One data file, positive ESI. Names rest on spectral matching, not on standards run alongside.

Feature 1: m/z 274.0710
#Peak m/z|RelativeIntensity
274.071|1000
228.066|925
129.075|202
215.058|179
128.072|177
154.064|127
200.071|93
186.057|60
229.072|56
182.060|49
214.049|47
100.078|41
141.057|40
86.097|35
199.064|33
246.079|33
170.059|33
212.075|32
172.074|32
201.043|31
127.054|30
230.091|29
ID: Ion formula C14H12NO5+; adduct and structure open. (p = 0.94). Retention 1.7 min.

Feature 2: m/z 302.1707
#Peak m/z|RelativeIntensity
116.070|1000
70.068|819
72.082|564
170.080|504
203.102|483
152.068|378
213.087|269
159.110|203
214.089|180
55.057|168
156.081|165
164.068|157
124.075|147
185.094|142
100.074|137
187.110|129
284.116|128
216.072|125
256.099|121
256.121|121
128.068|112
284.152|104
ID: Likely formula C13H23N3O5 ([M+H]+, ion C13H24N3O5+). (p = 0.92). Retention 1.7 min.
Chance of each structure for C13H23N3O5 [M+H]+: 0.41 Val-Ser-Pro, CC(C)C(N)C(=O)NC(CO)C(=O)N1CCCC1C(=O)O | 0.59 not listed

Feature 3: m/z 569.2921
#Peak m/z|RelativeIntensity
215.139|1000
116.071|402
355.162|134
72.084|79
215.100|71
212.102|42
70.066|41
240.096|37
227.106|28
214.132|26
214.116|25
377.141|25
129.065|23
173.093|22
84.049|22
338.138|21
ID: Likely formula C25H40N6O9 ([M+H]+, ion C25H41N6O9+). (p = 0.95). Retention 1.8 min.

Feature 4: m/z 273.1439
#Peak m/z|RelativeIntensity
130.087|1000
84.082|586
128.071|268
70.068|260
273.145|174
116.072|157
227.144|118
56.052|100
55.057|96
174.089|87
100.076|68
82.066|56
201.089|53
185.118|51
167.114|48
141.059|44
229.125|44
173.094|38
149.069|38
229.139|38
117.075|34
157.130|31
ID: Likely formula C12H20N2O5 ([M+H]+, ion C12H21N2O5+). Class: Carboxylic acids and derivatives. (p = 0.95). Retention 1.8 min.

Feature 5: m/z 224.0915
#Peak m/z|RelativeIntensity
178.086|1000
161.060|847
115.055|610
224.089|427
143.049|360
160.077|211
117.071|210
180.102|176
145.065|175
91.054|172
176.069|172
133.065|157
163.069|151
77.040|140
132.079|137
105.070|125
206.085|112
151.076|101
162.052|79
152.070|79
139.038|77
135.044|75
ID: Likely formula C11H13NO4 ([M+H]+, ion C11H14NO4+). (p = 0.94). Retention 1.4 min.
Chance of each structure for C11H13NO4 [M+H]+: 0.33 CC1(C(=O)O)NCCc2cc(O)c(O)cc21 | 0.17 CC1NC(C(=O)O)Cc2cc(O)c(O)cc21 | 0.50 not listed

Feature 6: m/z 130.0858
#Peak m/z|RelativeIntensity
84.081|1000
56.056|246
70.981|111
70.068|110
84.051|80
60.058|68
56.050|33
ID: Likely formula C6H11NO2 ([M+H]+, ion C6H12NO2+). Class: Carboxylic acids and derivatives. (p = 0.99). Retention 1.3 min.
Chance of each structure for C6H11NO2 [M+H]+: 0.12 Pipecolic acid, O=C(O)C1CCCCN1 | 0.88 not listed

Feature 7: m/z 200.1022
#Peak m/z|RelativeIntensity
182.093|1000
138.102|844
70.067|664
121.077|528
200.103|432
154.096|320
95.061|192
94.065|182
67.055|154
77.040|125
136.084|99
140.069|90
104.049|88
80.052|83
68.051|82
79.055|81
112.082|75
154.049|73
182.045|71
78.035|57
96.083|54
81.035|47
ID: Ion formula C8H14N3O3+; adduct and structure open. (p = 0.99). Retention 1.5 min.

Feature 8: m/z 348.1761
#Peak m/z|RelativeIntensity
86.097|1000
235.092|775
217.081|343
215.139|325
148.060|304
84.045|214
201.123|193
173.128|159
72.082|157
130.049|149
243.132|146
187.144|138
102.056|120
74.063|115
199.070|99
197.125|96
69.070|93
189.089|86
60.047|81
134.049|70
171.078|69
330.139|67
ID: Likely formula C14H25N3O7 ([M+H]+, ion C14H26N3O7+). Class: Polypeptides. (p = 0.95). Retention 1.6 min.
Chance of each structure for C14H25N3O7 [M+H]+: 0.10 Ile-Thr-Asp, CCC(C)C(N)C(=O)NC(C(=O)NC(CC(=O)O)C(=O)O)C(C)O | 0.07 Leu-Thr-Asp, CC(C)CC(N)C(=O)NC(C(=O)NC(CC(=O)O)C(=O)O)C(C)O | 0.83 not listed

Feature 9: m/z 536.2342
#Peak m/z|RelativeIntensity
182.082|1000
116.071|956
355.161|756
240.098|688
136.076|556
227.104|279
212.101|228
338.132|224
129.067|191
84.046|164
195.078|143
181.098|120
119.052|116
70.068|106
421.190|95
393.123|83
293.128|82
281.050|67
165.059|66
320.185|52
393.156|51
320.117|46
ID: Likely formula C24H33N5O9 ([M+H]+, ion C24H34N5O9+). (p = 0.98). Retention 1.8 min.

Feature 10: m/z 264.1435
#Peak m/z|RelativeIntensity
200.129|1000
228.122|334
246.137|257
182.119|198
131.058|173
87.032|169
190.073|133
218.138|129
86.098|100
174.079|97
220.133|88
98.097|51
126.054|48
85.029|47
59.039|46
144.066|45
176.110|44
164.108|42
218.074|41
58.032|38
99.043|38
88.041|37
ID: Likely formula C11H21NO6 ([M+H]+, ion C11H22NO6+). Class: Carboxylic acids and derivatives. (p = 0.94). Retention 1.7 min.
Chance of each structure for C11H21NO6 [M+H]+: 0.42 CC(C)CC(NCC(=O)C(O)C(O)CO)C(=O)O | 0.06 CC(C)CC(NCC1(O)OCC(O)C1O)C(=O)O (in silico) | 0.04 CCC(C)C(NCC(=O)C(O)C(O)CO)C(=O)O | 0.48 not listed

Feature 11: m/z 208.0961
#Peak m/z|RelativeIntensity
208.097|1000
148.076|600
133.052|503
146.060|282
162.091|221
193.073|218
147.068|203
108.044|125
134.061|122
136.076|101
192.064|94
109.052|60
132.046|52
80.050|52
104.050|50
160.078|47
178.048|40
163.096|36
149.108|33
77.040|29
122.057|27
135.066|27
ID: Likely formula C11H13NO3 ([M+H]+, ion C11H14NO3+). (p = 0.98). Retention 1.8 min.

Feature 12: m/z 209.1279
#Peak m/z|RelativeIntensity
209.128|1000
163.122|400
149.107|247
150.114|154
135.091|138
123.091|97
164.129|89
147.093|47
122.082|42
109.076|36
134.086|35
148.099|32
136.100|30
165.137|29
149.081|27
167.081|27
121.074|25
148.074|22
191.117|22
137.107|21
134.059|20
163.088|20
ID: Ion formula C11H17N2O2+; adduct and structure open. (p = 1.00). Retention 1.8 min.

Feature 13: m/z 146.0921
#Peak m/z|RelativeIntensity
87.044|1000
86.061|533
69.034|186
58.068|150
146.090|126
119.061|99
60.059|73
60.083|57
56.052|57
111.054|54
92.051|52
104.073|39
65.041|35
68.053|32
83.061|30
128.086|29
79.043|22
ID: C5H11N3O2, seen as [M+H]+. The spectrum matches 4-guanidinobutanoic acid, N=C(N)NCCCC(=O)O (MSI level 2). No standard was run, so an isomer is possible. Compound class: Organic acids and derivatives / Carboxylic acids and derivatives. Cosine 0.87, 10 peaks. Retention 1.3 min.

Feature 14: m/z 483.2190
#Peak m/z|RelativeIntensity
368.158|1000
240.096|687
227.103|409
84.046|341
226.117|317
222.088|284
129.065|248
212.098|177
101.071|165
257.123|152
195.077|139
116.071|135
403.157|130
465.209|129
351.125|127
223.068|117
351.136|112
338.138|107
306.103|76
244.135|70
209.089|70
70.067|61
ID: Likely formula C20H30N6O8 ([M+H]+, ion C20H31N6O8+). (p = 0.92). Retention 1.7 min.
Chance of each structure for C20H30N6O8 [M+H]+: 0.20 NC(=O)CCC(NC(=O)C1CCC(=O)N1)C(=O)NC(CCC(N)=O)C(=O)N1CCCC1C(=O)O (in silico) | 0.80 not listed

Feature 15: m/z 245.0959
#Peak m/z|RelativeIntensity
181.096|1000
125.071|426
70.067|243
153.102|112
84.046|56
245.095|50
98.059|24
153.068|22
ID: Likely formula C10H16N2O3S ([M+H]+, ion C10H17N2O3S+). (p = 0.96). Retention 1.8 min.
Chance of each structure for C10H16N2O3S [M+H]+: 0.49 Cyclo(L-Pro-OMet), C[S+]([O-])CCC1NC(=O)C2CCCN2C1=O | 0.51 not listed

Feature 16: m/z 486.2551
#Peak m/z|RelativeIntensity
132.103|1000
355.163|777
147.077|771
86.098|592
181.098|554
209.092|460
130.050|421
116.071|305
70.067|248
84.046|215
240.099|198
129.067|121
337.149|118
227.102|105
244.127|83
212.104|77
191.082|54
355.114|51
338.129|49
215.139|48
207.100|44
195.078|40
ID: Likely formula C21H35N5O8 ([M+H]+, ion C21H36N5O8+). Class: Carboxylic acids and derivatives. (p = 1.00). Retention 1.7 min.

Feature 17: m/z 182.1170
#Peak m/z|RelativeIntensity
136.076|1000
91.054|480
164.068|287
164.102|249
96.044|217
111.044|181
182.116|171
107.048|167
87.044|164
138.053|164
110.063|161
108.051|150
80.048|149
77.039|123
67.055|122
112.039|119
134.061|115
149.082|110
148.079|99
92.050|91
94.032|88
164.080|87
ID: Likely formula C10H15NO2 ([M+H]+, ion C10H16NO2+). (p = 0.93). Retention 1.6 min.
Chance of each structure for C10H15NO2 [M+H]+: 0.24 Etilefrine, CCNCC(O)c1cccc(O)c1 | 0.07 Chrysogedone A, CCCC(O)c1ccc(O)nc1C | 0.69 not listed

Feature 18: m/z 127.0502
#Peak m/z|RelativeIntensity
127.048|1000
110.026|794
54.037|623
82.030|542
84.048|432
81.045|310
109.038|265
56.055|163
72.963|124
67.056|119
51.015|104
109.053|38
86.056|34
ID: Unassigned. Retention 1.7 min.

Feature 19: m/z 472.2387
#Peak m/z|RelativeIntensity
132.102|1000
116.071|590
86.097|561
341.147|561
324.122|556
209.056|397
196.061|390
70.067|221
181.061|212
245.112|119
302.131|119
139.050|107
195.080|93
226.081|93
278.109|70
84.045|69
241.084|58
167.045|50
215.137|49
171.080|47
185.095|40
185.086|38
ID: Likely formula C20H33N5O8 ([M+H]+, ion C20H34N5O8+). (p = 0.99). Retention 1.7 min.

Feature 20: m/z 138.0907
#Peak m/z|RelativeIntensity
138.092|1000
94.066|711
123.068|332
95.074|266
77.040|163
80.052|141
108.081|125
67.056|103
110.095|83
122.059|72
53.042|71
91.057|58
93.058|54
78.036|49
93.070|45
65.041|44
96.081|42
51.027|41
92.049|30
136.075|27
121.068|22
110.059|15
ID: Ion formula C8H12NO+; adduct and structure open. (p = 1.00). Retention 1.8 min.

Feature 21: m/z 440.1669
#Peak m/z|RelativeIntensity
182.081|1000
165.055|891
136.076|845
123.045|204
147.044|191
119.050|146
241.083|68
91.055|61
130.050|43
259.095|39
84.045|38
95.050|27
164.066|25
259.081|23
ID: Likely formula C19H25N3O9 ([M+H]+, ion C19H26N3O9+). Class: Carboxylic acids and derivatives. (p = 0.98). Retention 1.5 min.
Chance of each structure for C19H25N3O9 [M+H]+: 0.43 Glu-Glu-Tyr, NC(CCC(=O)O)C(=O)NC(CCC(=O)O)C(=O)NC(Cc1ccc(O)cc1)C(=O)O | 0.57 not listed

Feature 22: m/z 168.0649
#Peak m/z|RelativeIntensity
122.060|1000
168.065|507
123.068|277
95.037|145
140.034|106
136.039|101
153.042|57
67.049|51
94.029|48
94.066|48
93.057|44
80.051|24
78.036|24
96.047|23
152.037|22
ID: Likely formula C8H9NO3 ([M+H]+, ion C8H10NO3+). Class: Pyridines and derivatives. (p = 0.98). Retention 1.6 min.

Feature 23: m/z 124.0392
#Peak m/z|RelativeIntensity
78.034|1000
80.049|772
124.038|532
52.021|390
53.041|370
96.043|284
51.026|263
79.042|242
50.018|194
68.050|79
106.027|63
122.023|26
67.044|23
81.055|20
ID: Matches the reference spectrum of nicotinic acid. Formula C6H5NO2, ion [M+H]+, structure O=C(O)c1cccnc1. A positional isomer or stereoisomer could give the same spectrum. (Organoheterocyclic compounds / Pyridines and derivatives). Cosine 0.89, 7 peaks. Retention 1.4 min.

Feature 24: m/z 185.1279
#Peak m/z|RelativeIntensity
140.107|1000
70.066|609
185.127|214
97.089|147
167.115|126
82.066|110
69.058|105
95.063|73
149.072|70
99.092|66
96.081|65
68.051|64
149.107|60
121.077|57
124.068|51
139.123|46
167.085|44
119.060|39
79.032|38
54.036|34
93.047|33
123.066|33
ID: Ion formula C9H17N2O2+; adduct and structure open. Class: Carboxylic acids and derivatives. (p = 0.99). Retention 1.5 min.

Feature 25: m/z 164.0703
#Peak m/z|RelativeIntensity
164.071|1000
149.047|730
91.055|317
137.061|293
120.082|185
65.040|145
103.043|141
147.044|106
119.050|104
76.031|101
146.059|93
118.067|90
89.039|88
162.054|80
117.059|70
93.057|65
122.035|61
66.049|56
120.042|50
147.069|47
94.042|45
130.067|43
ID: Likely formula C9H9NO2 ([M+H]+, ion C9H10NO2+). (p = 0.81). Retention 1.5 min.
Chance of each structure for C9H9NO2 [M+H]+: 0.28 3,4-dihydroisoquinoline-6,7-diol, Oc1cc2c(cc1O)CCN=C2 | 0.06 3,4-dihydroisoquinoline-7,8-diol, Oc1ccc2c(c1O)C=NCC2 | 0.66 not listed

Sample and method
Source given for the study: vinegar
Mass spectrometer: Agilent 5977B,  TripleTOF5600
Material: commercial vinegar
Project: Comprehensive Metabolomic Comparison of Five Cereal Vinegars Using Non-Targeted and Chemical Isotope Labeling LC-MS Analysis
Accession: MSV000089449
